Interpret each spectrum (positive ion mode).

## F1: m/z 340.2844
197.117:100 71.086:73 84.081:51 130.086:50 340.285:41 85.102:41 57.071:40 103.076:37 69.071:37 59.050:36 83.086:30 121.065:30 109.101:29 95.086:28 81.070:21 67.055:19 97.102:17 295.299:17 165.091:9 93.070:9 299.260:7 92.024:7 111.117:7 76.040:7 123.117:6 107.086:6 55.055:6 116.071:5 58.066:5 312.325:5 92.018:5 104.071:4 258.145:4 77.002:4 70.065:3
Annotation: The ion is C20H38NO3+. (p = 1.00). Observed at 4.6 min.
Annotated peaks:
  55.055 = C4H7+
  57.071 = C4H9+
  59.050 = C3H7O+
  67.055 = C5H7+
  69.071 = C5H9+
  71.086 = C5H11+
  81.070 = C6H9+
  83.086 = C6H11+
  85.102 = C6H13+
  93.070 = C7H9+
  95.086 = C7H11+
  97.102 = C7H13+
  103.076 = C5H11O2+
  107.086 = C8H11+
  109.101 = C8H13+
  111.117 = C8H15+
  121.065 = C8H9O+
  123.117 = C9H15+
  165.091 = C10H13O2+
  197.117 = C11H17O3+
  340.285 = C20H38NO3+ precursor

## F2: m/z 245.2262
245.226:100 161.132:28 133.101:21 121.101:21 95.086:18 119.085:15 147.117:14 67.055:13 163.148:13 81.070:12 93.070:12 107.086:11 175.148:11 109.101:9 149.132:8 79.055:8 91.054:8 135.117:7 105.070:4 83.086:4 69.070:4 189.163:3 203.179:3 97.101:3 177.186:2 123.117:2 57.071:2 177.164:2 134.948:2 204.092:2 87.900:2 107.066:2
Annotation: The ion is C18H29+. (p = 1.00). Observed at 4.6 min.
Annotated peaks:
  57.071 = C4H9+
  67.055 = C5H7+
  69.070 = C5H9+
  79.055 = C6H7+
  81.070 = C6H9+
  83.086 = C6H11+
  91.054 = C7H7+
  93.070 = C7H9+
  95.086 = C7H11+
  97.101 = C7H13+
  105.070 = C8H9+
  107.086 = C8H11+
  109.101 = C8H13+
  119.085 = C9H11+
  121.101 = C9H13+
  123.117 = C9H15+
  133.101 = C10H13+
  135.117 = C10H15+
  147.117 = C11H15+ (loss of C7H14)
  149.132 = C11H17+ (loss of C7H12)
  161.132 = C12H17+ (loss of C6H12)
  163.148 = C12H19+ (loss of C6H10)
  175.148 = C13H19+ (loss of C5H10)
  177.164 = C13H21+ (loss of C5H8)
  245.226 = C18H29+ precursor

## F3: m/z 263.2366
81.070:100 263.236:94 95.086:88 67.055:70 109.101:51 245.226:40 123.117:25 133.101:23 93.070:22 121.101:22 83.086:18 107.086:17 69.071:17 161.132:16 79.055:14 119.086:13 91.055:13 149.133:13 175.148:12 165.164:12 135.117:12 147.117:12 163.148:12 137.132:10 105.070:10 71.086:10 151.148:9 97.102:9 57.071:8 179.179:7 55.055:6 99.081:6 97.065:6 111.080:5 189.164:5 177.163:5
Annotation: The ion is C18H31O+. Class: Fatty Acyls. (p = 1.00). Observed at 4.7 min.
Annotated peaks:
  55.055 = C4H7+
  57.071 = C4H9+
  67.055 = C5H7+
  69.071 = C5H9+
  71.086 = C5H11+
  79.055 = C6H7+
  81.070 = C6H9+
  83.086 = C6H11+
  91.055 = C7H7+
  93.070 = C7H9+
  95.086 = C7H11+
  97.065 = C6H9O+
  97.102 = C7H13+
  99.081 = C6H11O+
  105.070 = C8H9+
  107.086 = C8H11+
  109.101 = C8H13+
  111.080 = C7H11O+
  119.086 = C9H11+
  121.101 = C9H13+
  123.117 = C9H15+
  133.101 = C10H13+
  135.117 = C10H15+
  137.132 = C10H17+
  147.117 = C11H15+
  149.133 = C11H17+
  151.148 = C11H19+
  161.132 = C12H17+
  163.148 = C12H19+
  165.164 = C12H21+ (loss of C6H10O)
  175.148 = C13H19+ (loss of C5H12O)
  179.179 = C13H23+ (loss of C5H8O)
  189.164 = C14H21+ (loss of C4H10O)
  263.236 = C18H31O+ precursor

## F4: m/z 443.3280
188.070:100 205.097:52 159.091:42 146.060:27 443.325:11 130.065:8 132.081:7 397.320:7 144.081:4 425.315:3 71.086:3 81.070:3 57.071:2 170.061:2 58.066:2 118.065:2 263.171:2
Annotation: Putatively C16:0 N-Acyl Tryptophan (C27H42N2O3, [M+H]+): CCCCCCCCCCCCCCCC(=O)NC(Cc1c[nH]c2ccccc12)C(=O)O The spectrum does not place double bonds or branches. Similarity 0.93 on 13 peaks. Observed at 5.0 min.
Annotated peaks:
  81.070 = C6H9+
  118.065 = C8H8N+
  130.065 = C9H8N+
  132.081 = C9H10N+
  144.081 = C10H10N+
  146.060 = C9H8NO+
  159.091 = C10H11N2+
  170.061 = C11H8NO+
  188.070 = C11H10NO2+
  205.097 = C11H13N2O2+
  443.325 = C27H43N2O3+ precursor

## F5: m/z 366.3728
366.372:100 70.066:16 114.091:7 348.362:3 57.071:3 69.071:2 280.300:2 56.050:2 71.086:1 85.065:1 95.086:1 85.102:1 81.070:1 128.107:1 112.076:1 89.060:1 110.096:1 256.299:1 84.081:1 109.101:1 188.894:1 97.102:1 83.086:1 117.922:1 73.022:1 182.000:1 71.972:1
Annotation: The ion is C24H48NO+. (p = 0.98). Observed at 5.2 min.
Annotated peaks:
  56.050 = C3H6N+
  57.071 = C4H9+
  69.071 = C5H9+
  70.066 = C4H8N+
  71.086 = C5H11+
  81.070 = C6H9+
  83.086 = C6H11+
  84.081 = C5H10N+
  85.065 = C5H9O+
  85.102 = C6H13+
  95.086 = C7H11+
  97.102 = C7H13+
  109.101 = C8H13+
  110.096 = C7H12N+
  112.076 = C6H10NO+
  114.091 = C6H12NO+
  128.107 = C7H14NO+
  280.300 = C19H38N+ (loss of C5H10O)
  366.372 = C24H48NO+ precursor

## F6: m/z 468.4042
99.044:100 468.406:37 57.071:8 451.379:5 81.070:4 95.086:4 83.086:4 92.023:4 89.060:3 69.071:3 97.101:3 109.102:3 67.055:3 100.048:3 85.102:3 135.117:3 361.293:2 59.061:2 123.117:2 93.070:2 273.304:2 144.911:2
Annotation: Ion formula probably C28H54NO4+. (p = 0.53). Observed at 5.3 min.
Annotated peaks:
  57.071 = C4H9+
  81.070 = C6H9+
  99.044 = C5H7O2+
  451.379 = C28H51O4+ (loss of NH3)
  468.406 = C28H54NO4+ precursor

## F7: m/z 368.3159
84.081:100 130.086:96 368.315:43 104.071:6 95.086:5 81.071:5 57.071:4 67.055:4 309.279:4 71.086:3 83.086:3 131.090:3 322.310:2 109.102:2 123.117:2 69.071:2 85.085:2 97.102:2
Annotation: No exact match. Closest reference: Leu-C16:0, CCCCCCCCCCCCCCCC(=O)NC(CC(C)C)C(=O)O ([M+H]+ 370.3316), shifted by -2.0157 (-H2). 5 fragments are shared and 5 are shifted. Ion C22H42NO3+, neutral C22H41NO3. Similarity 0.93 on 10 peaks. Observed at 5.7 min.
Annotated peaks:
  81.071 = C6H9+
  83.086 = C6H11+
  84.081 = C5H10N+
  95.086 = C7H11+
  97.102 = C7H13+
  109.102 = C8H13+
  123.117 = C9H15+
  130.086 = C6H12NO2+
  368.315 = C22H42NO3+ precursor

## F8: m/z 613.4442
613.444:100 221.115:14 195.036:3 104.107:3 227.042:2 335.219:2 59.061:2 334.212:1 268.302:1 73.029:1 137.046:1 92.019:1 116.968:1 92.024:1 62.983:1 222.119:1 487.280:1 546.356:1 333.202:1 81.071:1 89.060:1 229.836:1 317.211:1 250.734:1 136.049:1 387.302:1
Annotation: The ion is C36H62NaO6+. This ion alone may not settle the call. (p = 0.93). Observed at 5.7 min.
Annotated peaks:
  73.029 = C3H5O2+
  81.071 = C6H9+
  221.115 = C11H18NaO3+
  613.444 = C36H62NaO6+ precursor

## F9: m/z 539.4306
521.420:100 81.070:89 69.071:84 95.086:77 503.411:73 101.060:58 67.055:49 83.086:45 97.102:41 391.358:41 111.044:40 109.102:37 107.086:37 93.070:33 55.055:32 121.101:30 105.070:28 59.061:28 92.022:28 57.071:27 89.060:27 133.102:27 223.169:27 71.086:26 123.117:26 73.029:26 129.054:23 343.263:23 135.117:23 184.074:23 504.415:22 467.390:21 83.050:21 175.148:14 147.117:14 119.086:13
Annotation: Formula only (level 4): C32H58O6, [M+H]+. Observed at 5.9 min.
Annotated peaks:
  55.055 = C4H7+
  57.071 = C4H9+
  67.055 = C5H7+
  69.071 = C5H9+
  71.086 = C5H11+
  73.029 = C3H5O2+
  81.070 = C6H9+
  83.050 = C5H7O+
  83.086 = C6H11+
  93.070 = C7H9+
  95.086 = C7H11+
  97.102 = C7H13+
  101.060 = C5H9O2+
  105.070 = C8H9+
  107.086 = C8H11+
  109.102 = C8H13+
  111.044 = C6H7O2+
  119.086 = C9H11+
  121.101 = C9H13+
  123.117 = C9H15+
  129.054 = C6H9O3+
  133.102 = C10H13+
  135.117 = C10H15+
  147.117 = C11H15+
  175.148 = C13H19+
  184.074 = C9H12O4+•
  223.169 = C14H23O2+
  391.358 = C26H47O2+
  467.390 = C32H51O2+ (loss of H8O4)
  503.411 = C32H55O4+ (loss of 2 H2O)
  521.420 = C32H57O5+ (loss of H2O)

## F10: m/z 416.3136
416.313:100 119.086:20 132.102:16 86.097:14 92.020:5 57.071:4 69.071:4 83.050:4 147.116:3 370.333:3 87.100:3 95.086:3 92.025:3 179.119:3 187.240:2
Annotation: The ion is C24H43NNaO3+. Class: Carboxylic acids and derivatives. This ion alone may not settle the call. (p = 0.97). Observed at 6.0 min.
Annotated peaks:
  57.071 = C4H9+
  69.071 = C5H9+
  83.050 = C5H7O+
  86.097 = C5H12N+
  95.086 = C7H11+
  119.086 = C9H11+
  132.102 = C6H14NO2+
  416.313 = C24H43NNaO3+ precursor

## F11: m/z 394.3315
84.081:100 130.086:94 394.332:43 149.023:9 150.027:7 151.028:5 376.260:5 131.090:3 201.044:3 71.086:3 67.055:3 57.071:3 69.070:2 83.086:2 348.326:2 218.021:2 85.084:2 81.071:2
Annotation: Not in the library, but it fragments like FA 18:1 amide of norvaline offset by +12.0000 = +C. (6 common, 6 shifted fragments) That gives C24H43NO3 ([M+H]+). Treat the relationship as a lead only. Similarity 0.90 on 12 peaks. Observed at 6.0 min.
Annotated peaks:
  57.071 = C4H9+
  67.055 = C5H7+
  69.070 = C5H9+
  71.086 = C5H11+
  81.071 = C6H9+
  83.086 = C6H11+
  84.081 = C5H10N+
  130.086 = C6H12NO2+
  348.326 = C23H42NO+ (loss of CH2O2)
  394.332 = C24H44NO3+ precursor

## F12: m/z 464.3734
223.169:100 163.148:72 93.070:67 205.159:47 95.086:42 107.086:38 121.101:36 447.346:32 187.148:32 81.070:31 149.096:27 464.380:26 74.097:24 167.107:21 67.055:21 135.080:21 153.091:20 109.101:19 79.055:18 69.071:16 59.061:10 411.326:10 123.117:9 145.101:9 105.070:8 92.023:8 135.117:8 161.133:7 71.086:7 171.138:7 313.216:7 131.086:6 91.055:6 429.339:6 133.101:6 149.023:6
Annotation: Ion formula probably C28H50NO4+. (p = 0.50). Observed at 6.2 min.
Annotated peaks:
  67.055 = C5H7+
  69.071 = C5H9+
  71.086 = C5H11+
  74.097 = C4H12N+
  79.055 = C6H7+
  81.070 = C6H9+
  91.055 = C7H7+
  93.070 = C7H9+
  95.086 = C7H11+
  105.070 = C8H9+
  107.086 = C8H11+
  109.101 = C8H13+
  121.101 = C9H13+
  123.117 = C9H15+
  131.086 = C10H11+
  133.101 = C10H13+
  135.080 = C9H11O+
  135.117 = C10H15+
  145.101 = C11H13+
  149.023 = C8H5O3+
  149.096 = C10H13O+
  153.091 = C9H13O2+
  161.133 = C12H17+
  163.148 = C12H19+
  167.107 = C10H15O2+
  171.138 = C10H19O2+
  187.148 = C14H19+
  205.159 = C14H21O+
  223.169 = C14H23O2+
  411.326 = C28H43O2+ (loss of 2 H2O + NH3)
  429.339 = C28H45O3+ (loss of H2O + NH3)
  464.380 = C28H50NO4+ precursor

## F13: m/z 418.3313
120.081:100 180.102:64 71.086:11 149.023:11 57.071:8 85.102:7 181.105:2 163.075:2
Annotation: Ion C26H44NO3+, likely [M+H]+ of C26H43NO3; structure open. (p = 0.99). Observed at 6.5 min.
Chance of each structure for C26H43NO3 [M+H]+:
  methyl (2S)-2-(hexadecanoylamino)-3-phenylpropanoate, CCCCCCCCCCCCCCCC(=O)NC(Cc1ccccc1)C(=O)OC (in silico), p=0.24
  not listed, p=0.76
Annotated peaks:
  57.071 = C4H9+
  71.086 = C5H11+
  85.102 = C6H13+
  120.081 = C8H10N+
  149.023 = C8H5O3+
  180.102 = C10H14NO2+

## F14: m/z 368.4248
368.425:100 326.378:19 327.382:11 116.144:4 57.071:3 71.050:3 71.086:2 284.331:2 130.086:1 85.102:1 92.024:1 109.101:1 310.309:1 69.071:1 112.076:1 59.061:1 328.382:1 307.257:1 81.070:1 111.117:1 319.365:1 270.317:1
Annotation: The ion is C25H54N+. Class: Organonitrogen compounds. (p = 1.00). Observed at 6.6 min.
Annotated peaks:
  57.071 = C4H9+
  69.071 = C5H9+
  71.086 = C5H11+
  85.102 = C6H13+
  116.144 = C7H18N+
  326.378 = C22H48N+ (loss of C3H6)
  368.425 = C25H54N+ precursor

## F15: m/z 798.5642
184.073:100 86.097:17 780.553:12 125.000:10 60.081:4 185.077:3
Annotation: [M+H]+ of PC 36:4;O, C44H80NO9P. (p = 0.93). Observed at 6.8 min.
Annotated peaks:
  86.097 = C5H12N+
  125.000 = C2H6O4P+
  184.073 = C5H15NO4P+

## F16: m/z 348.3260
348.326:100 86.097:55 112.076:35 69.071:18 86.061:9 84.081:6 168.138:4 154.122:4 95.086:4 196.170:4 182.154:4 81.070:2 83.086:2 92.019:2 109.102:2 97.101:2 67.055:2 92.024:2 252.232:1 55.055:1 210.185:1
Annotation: The ion is C23H42NO+. (p = 1.00). Observed at 6.8 min.
Annotated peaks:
  69.071 = C5H9+
  81.070 = C6H9+
  84.081 = C5H10N+
  86.061 = C4H8NO+
  86.097 = C5H12N+
  95.086 = C7H11+
  112.076 = C6H10NO+
  154.122 = C9H16NO+
  168.138 = C10H18NO+
  182.154 = C11H20NO+
  196.170 = C12H22NO+
  348.326 = C23H42NO+ precursor

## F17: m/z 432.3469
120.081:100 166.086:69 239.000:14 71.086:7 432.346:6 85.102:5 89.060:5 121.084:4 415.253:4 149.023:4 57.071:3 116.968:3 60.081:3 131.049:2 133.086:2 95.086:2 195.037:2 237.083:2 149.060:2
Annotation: Level 2: C27H45NO3 | [M+H]+ | C(c1ccccc1)C(NC(=O)CCCCCCCCCCCCCCCCC)C(=O)O The spectrum does not place double bonds or branches. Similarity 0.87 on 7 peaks. Observed at 7.1 min.
Annotated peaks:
  71.086 = C5H11+
  85.102 = C6H13+
  95.086 = C7H11+
  120.081 = C8H10N+
  131.049 = C9H7O+
  149.060 = C9H9O2+
  166.086 = C9H12NO2+
  432.346 = C27H46NO3+ precursor

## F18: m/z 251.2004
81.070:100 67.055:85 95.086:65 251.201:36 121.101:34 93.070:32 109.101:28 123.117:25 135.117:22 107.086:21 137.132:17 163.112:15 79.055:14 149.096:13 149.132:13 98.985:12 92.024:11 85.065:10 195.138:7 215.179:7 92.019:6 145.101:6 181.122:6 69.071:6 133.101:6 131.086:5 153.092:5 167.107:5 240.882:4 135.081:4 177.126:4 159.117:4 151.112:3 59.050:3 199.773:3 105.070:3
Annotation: The ion is C16H27O2+. Class: Fatty Acyls. (p = 1.00). Observed at 7.4 min.
Annotated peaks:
  67.055 = C5H7+
  69.071 = C5H9+
  79.055 = C6H7+
  81.070 = C6H9+
  85.065 = C5H9O+
  93.070 = C7H9+
  95.086 = C7H11+
  107.086 = C8H11+
  109.101 = C8H13+
  121.101 = C9H13+
  123.117 = C9H15+
  131.086 = C10H11+
  133.101 = C10H13+
  135.081 = C9H11O+
  135.117 = C10H15+
  137.132 = C10H17+
  149.096 = C10H13O+
  149.132 = C11H17+
  153.092 = C9H13O2+ (loss of C7H14)
  163.112 = C11H15O+ (loss of C5H12O)
  167.107 = C10H15O2+ (loss of C6H12)
  181.122 = C11H17O2+ (loss of C5H10)
  195.138 = C12H19O2+ (loss of C4H8)
  251.201 = C16H27O2+ precursor

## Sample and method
Species: Homo sapiens
Acquired on: Q-Exactive MS
Study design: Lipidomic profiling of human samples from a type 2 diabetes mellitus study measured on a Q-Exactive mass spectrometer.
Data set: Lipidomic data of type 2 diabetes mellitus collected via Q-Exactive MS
